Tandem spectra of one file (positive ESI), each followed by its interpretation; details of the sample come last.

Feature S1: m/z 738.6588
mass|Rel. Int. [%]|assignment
437.3751|5|
439.3860|75|
465.4277|100|C30H57O3+
467.4273|23|
493.4521|24|
495.4415|8|C31H59O4+
521.4658|15|
523.4935|18|
549.5002|25|
551.5248|15|
577.5526|52|C38H73O3+
721.6517|17|
What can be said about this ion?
C45H88NO6+; most likely C45H84O6 as [M+NH4]+. No structure assigned. Observed at 26.1 min.

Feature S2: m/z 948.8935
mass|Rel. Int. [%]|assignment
95.0852|33|C7H11+
97.1011|18|C7H13+
109.1012|23|C8H13+
121.1014|10|C9H13+
123.1168|13|C9H15+
135.1169|11|C10H15+
265.2528|16|C18H33O+
549.4872|21|C35H65O4+
563.5028|21|C36H67O4+
577.5193|67|C37H69O4+
605.5474|12|C39H73O4+
647.5930|18|
649.6129|100|C42H81O4+
661.6124|14|C43H81O4+
663.6247|11|
675.6274|94|C44H83O4+
677.6453|31|C44H85O4+
689.6384|11|
Identity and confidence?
Lipid: TG 57:1 (C60H114O6, [M+NH4]+). Only the total of carbons and double bonds is known. Observed at 30.5 min.

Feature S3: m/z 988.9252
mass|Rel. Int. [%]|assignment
577.5181|5|C37H69O4+
603.5298|51|
605.5659|5|
631.5782|4|
661.6196|4|
687.6686|5|
689.6429|100|C45H85O4+
715.6729|5|
971.9455|12|
What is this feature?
[M+NH4]+ of TG 60:2, C63H118O6 (rule-based lipid annotation). Observed at 30.7 min.

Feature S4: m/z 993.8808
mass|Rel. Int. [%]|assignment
95.0853|1|C7H11+
265.2527|2|C18H33O+
603.5349|7|C39H71O4+
625.5165|10|C39H70NaO4+
626.5203|1|
689.6441|13|
690.6479|1|
711.6266|14|
712.6301|1|
993.8811|100|precursor
Best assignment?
Tentative composition C63H118NaO6+. Observed at 30.8 min.

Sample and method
Instrument: LTQ Velos ETD
Preparation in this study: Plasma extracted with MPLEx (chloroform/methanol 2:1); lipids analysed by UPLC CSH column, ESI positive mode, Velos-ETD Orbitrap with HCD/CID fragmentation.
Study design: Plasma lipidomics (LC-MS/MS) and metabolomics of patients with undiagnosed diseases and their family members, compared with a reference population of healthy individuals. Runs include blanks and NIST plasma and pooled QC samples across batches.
Method: LC-MS/MS lipidomics, positive mode
Run type: pooled QC
Title: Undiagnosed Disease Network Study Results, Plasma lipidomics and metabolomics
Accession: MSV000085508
